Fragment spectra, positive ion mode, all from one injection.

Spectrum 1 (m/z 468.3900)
109.1012 (3)
123.0418 (4)
123.0806 (7) "C8H11O+"
123.1167 (3)
133.0860 (100)
134.0890 (3)
137.0962 (3)
177.1123 (35)
194.1905 (9) "C13H24N+"
195.1226 (7) "C8H19O5+"
239.1489 (6) "C10H23O6+"
283.1755 (64) "C12H27O7+"
284.1788 (5)
449.4466 (4)
ID: Likely formula C24H50O7 ([M+NH4]+, ion C24H54NO7+). Confidence 0.94. tR 7.8 min.
Candidates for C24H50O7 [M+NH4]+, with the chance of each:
0.30 Hexaethylene glycol monododecyl ether, CCCCCCCCCCCCOCCOCCOCCOCCOCCOCCO
0.07 CCCCCCCCCCC(C)OCCOCCOCCOCCOCCOCCO (in silico)
0.07 CC(C)CC(C)CC(CC(C)C)OCCOCCOCCOCCOCCOCCO
0.56 not listed

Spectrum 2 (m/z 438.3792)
109.1013 (2)
123.0417 (5)
123.0803 (5) "C8H11O+"
123.1169 (3)
133.0860 (100)
134.0892 (4)
151.0967 (6) "C6H15O4+"
177.1124 (19)
193.0837 (3)
195.1228 (9) "C8H19O5+"
209.0786 (4)
239.1490 (91) "C10H23O6+"
240.1526 (5)
267.1205 (3)
ID: Likely formula C23H48O6 ([M+NH4]+, ion C23H52NO6+). Confidence 0.92. tR 8.1 min.
Candidates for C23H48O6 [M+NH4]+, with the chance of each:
0.13 2-[2-[2-[2-(2-tridecoxyethoxy)ethoxy]ethoxy]ethoxy]ethanol, CCCCCCCCCCCCCOCCOCCOCCOCCOCCO
0.12 CCCCCCCCCCCC(C)OCCOCCOCCOCCOCCO (in silico)
0.75 not listed

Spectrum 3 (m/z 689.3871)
120.0809 (31)
183.1494 (100) "C10H19N2O+"
201.0871 (13) "C8H13N2O4+"
211.1443 (71) "C11H19N2O2+"
279.1707 (26) "C15H23N2O3+"
314.1715 (10) "C14H24N3O5+"
340.1870 (75) "C16H26N3O5+"
348.1560 (10) "C17H22N3O5+"
383.2292 (8)
411.2241 (73) "C19H31N4O6+"
412.2275 (12)
530.2982 (17) "C27H40N5O6+"
558.2930 (13) "C28H40N5O7+"
689.3868 (8) "C34H53N6O9+ (precursor)"
ID: Likely formula C34H52N6O9 ([M+H]+, ion C34H53N6O9+). Class: Polypeptides. Confidence 0.98. tR 3.8 min.

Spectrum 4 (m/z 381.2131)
110.0714 (36) "C5H8N3+"
194.1289 (3)
222.1240 (100) "C11H16N3O2+"
223.1277 (5)
250.1189 (74) "C12H16N3O3+"
251.1229 (4)
268.1295 (25) "C12H18N3O4+"
335.2083 (3)
363.2035 (5) "C18H27N4O4+ (loss of H2O)"
381.2135 (38) "C18H29N4O5+ (precursor)"
ID: Likely formula C18H28N4O5 ([M+H]+, ion C18H29N4O5+). Confidence 0.99. tR 3.9 min.

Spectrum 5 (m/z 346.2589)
102.0550 (96) "C4H8NO2+"
103.0584 (2)
109.1012 (3)
120.0656 (100)
121.0689 (2)
121.1012 (5) "C9H13+"
135.1169 (4)
146.0449 (3)
191.1795 (8)
209.1901 (8) "C14H25O+"
226.2166 (3)
282.2428 (3)
310.2379 (14) "C18H32NO3+ (loss of 2 H2O)"
328.2484 (13) "C18H34NO4+ (loss of H2O)"
ID: Likely formula C18H35NO5 ([M+H]+, ion C18H36NO5+). Confidence 0.99. tR 6.5 min.

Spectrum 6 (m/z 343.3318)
296.2949 (100) "C19H38NO+ (loss of CH5NO)"
297.2984 (11)
325.3215 (64) "C20H41N2O+ (loss of H2O)"
326.3053 (9) "C20H40NO2+ (loss of NH3)"
326.3248 (8)
343.3321 (7) "C20H43N2O2+ (precursor)"
ID: Likely formula C20H42N2O2 ([M+H]+, ion C20H43N2O2+). Confidence 0.98. tR 6.9 min.

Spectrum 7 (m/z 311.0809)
108.0444 (7) "C6H6NO+"
155.0690 (1)
156.0115 (35) "C6H6NO2S+ (*S(=O)(=O)c1ccc(N)cc1)"
156.0769 (32) "C6H10N3O2+ (*Nc1cc(OC)nc(OC)n1)"
157.0150 (1)
157.0803 (1)
218.0232 (9) "C6H8N3O4S+ (*S(=O)(=O)Nc1cc(OC)nc(OC)n1)"
245.1035 (15) "C12H13N4O2+ (loss of H2O2S)"
246.1073 (1)
311.0810 (100) "C12H15N4O4S+ (precursor)"
ID: [M+H]+, C12H14N4O4S, O(C)c1cc(NS(=O)(=O)c2ccc(N)cc2)nc(OC)n1, Sulfadimethoxine [level 2]. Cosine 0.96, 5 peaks. tR 3.9 min.

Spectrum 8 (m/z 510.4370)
101.0597 (3)
109.1012 (3)
123.0415 (3)
123.0804 (8) "C8H11O+"
133.0860 (100)
134.0892 (4)
177.1123 (39)
195.1226 (6) "C8H19O5+"
209.0788 (3)
221.1385 (3)
239.1495 (9) "C10H23O6+"
283.1754 (90) "C12H27O7+"
284.1784 (8)
510.4372 (4) "C27H60NO7+ (precursor)"
ID: Likely formula C27H56O7 ([M+NH4]+, ion C27H60NO7+). Confidence 0.91. tR 8.1 min.
Candidates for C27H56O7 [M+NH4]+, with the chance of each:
0.33 CCCCCCCCCCCCCCCOCCOCCOCCOCCOCCOCCO
0.06 CCCCCCCCCCCCCC(C)OCCOCCOCCOCCOCCOCCO (in silico)
0.61 not listed

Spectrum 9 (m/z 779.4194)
132.1021 (15) "C6H14NO2+"
136.0758 (62) "C8H10NO+"
215.1395 (15) "C10H19N2O3+"
241.0819 (14) "C10H13N2O5+"
243.1344 (35) "C11H19N2O4+"
245.1864 (20) "C12H25N2O3+"
249.1600 (100) "C14H21N2O2+"
259.0928 (51) "C10H15N2O6+"
277.1549 (73) "C15H21N2O3+"
354.1664 (22) "C16H24N3O6+"
372.1766 (50) "C16H26N3O7+"
406.1978 (35) "C20H28N3O6+"
507.2455 (12)
535.2402 (31) "C25H35N4O9+"
ID: Likely formula C37H58N6O12 ([M+H]+, ion C37H59N6O12+). Confidence 0.95. tR 3.7 min.

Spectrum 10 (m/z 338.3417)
100.0757 (17) "C5H10NO+"
109.1012 (41) "C8H13+"
111.0804 (19)
111.1169 (32) "C8H15+"
114.0913 (16) "C6H12NO+"
121.1013 (24) "C9H13+"
123.1170 (28) "C9H15+"
135.1170 (38) "C10H15+"
149.1326 (34) "C11H17+"
163.1483 (17) "C12H19+"
209.0788 (32)
303.3049 (51) "C22H39+ (loss of H2O + NH3)"
321.3151 (47) "C22H41O+ (loss of NH3)"
338.3419 (100) "C22H44NO+ (precursor)"
ID: Level 3: C22H43NO | [M+H]+ | FA 22:1 amide or isomer. tR 8.2 min.

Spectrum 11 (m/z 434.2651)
120.0809 (50)
121.0842 (2)
128.1071 (9) "C7H14NO+"
162.0915 (100) "C10H12NO+"
163.0948 (6)
229.1702 (12) "C15H21N2+"
245.1862 (10) "C12H25N2O3+"
247.1808 (3)
257.1651 (16) "C16H21N2O+"
275.1756 (95) "C16H23N2O2+"
276.1793 (11)
285.1602 (5) "C17H21N2O2+"
287.1968 (4)
303.1705 (10) "C17H23N2O3+"
ID: Likely formula C23H35N3O5 ([M+H]+, ion C23H36N3O5+). Confidence 0.99. tR 4.9 min.

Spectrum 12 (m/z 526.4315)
133.0860 (100)
134.0893 (4)
177.1123 (23)
195.1228 (2)
221.1386 (4)
239.1491 (5) "C10H23O6+"
283.1754 (6) "C12H27O7+"
327.2015 (30) "C14H31O8+"
328.2048 (3)
ID: Likely formula C27H56O8 ([M+NH4]+, ion C27H60NO8+). Confidence 0.98. tR 8.0 min.
Candidates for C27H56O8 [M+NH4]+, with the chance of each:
0.17 CCCCCCCCCCCCCOCCOCCOCCOCCOCCOCCOCCO
0.09 CCCCCCCCCCCC(C)OCCOCCOCCOCCOCCOCCOCCO (in silico)
0.74 not listed

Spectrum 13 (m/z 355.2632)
109.1013 (4) "C8H13+"
123.0805 (4) "C8H11O+"
147.1169 (5) "C11H15+"
159.1170 (15) "C12H15+"
161.1325 (9) "C12H17+"
173.1327 (5) "C13H17+"
185.1324 (5) "C14H17+"
193.1225 (4) "C12H17O2+"
199.1483 (4) "C15H19+"
213.1637 (7) "C16H21+"
308.9003 (8)
319.2426 (7) "C24H31+ (loss of 2 H2O)"
337.2527 (10) "C24H33O+ (loss of H2O)"
355.2635 (100) "C24H35O2+ (precursor)"
ID: Composition C24H35O2+; not identified further. Confidence 1.00. tR 5.5 min.

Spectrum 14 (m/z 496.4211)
109.1012 (2)
123.0418 (4)
133.0860 (100)
134.0894 (4)
137.0575 (2)
151.0966 (2)
177.1122 (32)
178.1155 (2)
195.1227 (7) "C8H19O5+"
221.1385 (2)
239.1493 (8) "C10H23O6+"
283.1753 (62) "C12H27O7+"
284.1788 (5)
ID: Likely formula C26H54O7 ([M+NH4]+, ion C26H58NO7+). Class: Organooxygen compounds. Confidence 0.94. tR 8.3 min.
Candidates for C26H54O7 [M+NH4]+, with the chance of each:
0.43 3,6,9,12,15,18-Hexaoxadotriacontan-1-ol, CCCCCCCCCCCCCCOCCOCCOCCOCCOCCOCCO
0.07 CCCCCCCCCCCCC(C)OCCOCCOCCOCCOCCOCCO (in silico)
0.50 not listed

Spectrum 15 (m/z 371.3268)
109.1012 (5) "C8H13+"
115.0867 (41) "C5H11N2O+"
121.1012 (3)
123.0805 (4)
133.0971 (5) "C5H13N2O2+"
169.0863 (3)
252.2129 (5)
256.2635 (3)
296.2950 (9) "C19H38NO+ (loss of C2H5NO2)"
308.2949 (29) "C20H38NO+ (loss of CH5NO2)"
309.2985 (5)
325.3216 (7) "C20H41N2O+ (loss of CH2O2)"
353.3166 (100) "C21H41N2O2+ (loss of H2O)"
354.3195 (14)
ID: Composition C21H43N2O3+; not identified further. Confidence 1.00. tR 7.7 min.

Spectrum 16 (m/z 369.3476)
322.3106 (100) "C21H40NO+ (loss of CH5NO)"
323.3140 (14)
351.3372 (77) "C22H43N2O+ (loss of H2O)"
352.3209 (10) "C22H42NO2+ (loss of NH3)"
352.3407 (13)
369.3478 (14) "C22H45N2O2+ (precursor)"
ID: Likely formula C22H44N2O2 ([M+H]+, ion C22H45N2O2+). Confidence 0.95. tR 7.0 min.

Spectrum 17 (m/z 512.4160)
109.0648 (2)
109.1013 (2)
113.0598 (3)
123.0416 (4)
123.0804 (5) "C8H11O+"
133.0860 (100) "C6H13O3+"
134.0894 (3)
177.1123 (26) "C8H17O4+"
209.0783 (3)
221.1386 (3)
239.1486 (5) "C10H23O6+"
283.1754 (4) "C12H27O7+"
327.2015 (28) "C14H31O8+"
328.2052 (4)
ID: Likely formula C26H54O8 ([M+NH4]+, ion C26H58NO8+). Confidence 0.94. tR 7.8 min.
Candidates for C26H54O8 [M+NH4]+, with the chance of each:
0.38 Dodecylheptaglycol, CCCCCCCCCCCCOCCOCCOCCOCCOCCOCCOCCO
0.04 CCCCCCCCCCC(C)OCCOCCOCCOCCOCCOCCOCCO (in silico)
0.04 CCCCCCCC(CCCC)OCCOCCOCCOCCOCCOCCOCCO
0.54 not listed

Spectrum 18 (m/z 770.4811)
120.0809 (5)
171.1492 (2)
195.1129 (2)
197.1283 (3)
199.1440 (5) "C10H19N2O2+"
217.1337 (2)
245.1286 (7) "C14H17N2O2+"
279.1705 (5) "C15H23N2O3+"
342.1815 (4) "C19H24N3O3+"
360.1917 (5) "C19H26N3O4+"
376.2232 (13)
473.2761 (100) "C25H37N4O5+"
474.2792 (16)
572.3444 (3)
ID: Likely formula C40H63N7O8 ([M+H]+, ion C40H64N7O8+). Class: Polypeptides. Confidence 0.96. tR 4.2 min.
Candidates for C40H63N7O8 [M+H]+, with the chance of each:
0.15 CC(C)CC(NC(=O)C(Cc1ccccc1)NC(=O)C1CCCN1C(=O)C1CCCN1C(=O)C(NC(=O)C(NC(=O)C(N)C(C)C)C(C)C)C(C)C)C(=O)O (in silico)
0.85 not listed

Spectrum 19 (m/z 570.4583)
123.0414 (3)
123.0804 (2)
131.0707 (2)
133.0860 (100) "C6H13O3+"
134.0893 (2)
177.1122 (27) "C8H17O4+"
221.1384 (4)
239.1494 (2)
283.1752 (5) "C12H27O7+"
327.2014 (4)
371.2279 (18) "C16H35O9+"
ID: Likely formula C29H60O9 ([M+NH4]+, ion C29H64NO9+). Class: Organooxygen compounds. Confidence 0.92. tR 8.0 min.
Candidates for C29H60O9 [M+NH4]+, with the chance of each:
0.27 CCCCCCCCCCCC(C)OCCOCCOCCOCCOCCOCCOCCOCCO
0.18 CCCCCCCCCCCCCOCCOCCOCCOCCOCCOCCOCCOCCO
0.55 not listed

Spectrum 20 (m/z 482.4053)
123.0419 (2)
133.0860 (100)
134.0893 (4)
151.0966 (2)
177.1122 (34)
195.1228 (7) "C8H19O5+"
239.1491 (9) "C10H23O6+"
283.1754 (65) "C12H27O7+"
284.1787 (5)
ID: Likely formula C25H52O7 ([M+NH4]+, ion C25H56NO7+). Class: Organooxygen compounds. Confidence 0.90. tR 8.1 min.
Candidates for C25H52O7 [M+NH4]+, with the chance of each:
0.24 CCCCCCCCCCCCCOCCOCCOCCOCCOCCOCCO
0.08 CCCCCCCCCCCC(C)OCCOCCOCCOCCOCCOCCO (in silico)
0.68 not listed

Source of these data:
Species: Paraburkholderia sp. GV068
Acquired on: Q Exactive
Sample metadata: medium: R2A; extract: methanol-water (1:1); method: C18 reverse phase, positive mode, Q Exactive; material: culture supernatant; strain: Paraburkholderia sp. GV068
Project: Populus trees 153 microbial isolates
Accession: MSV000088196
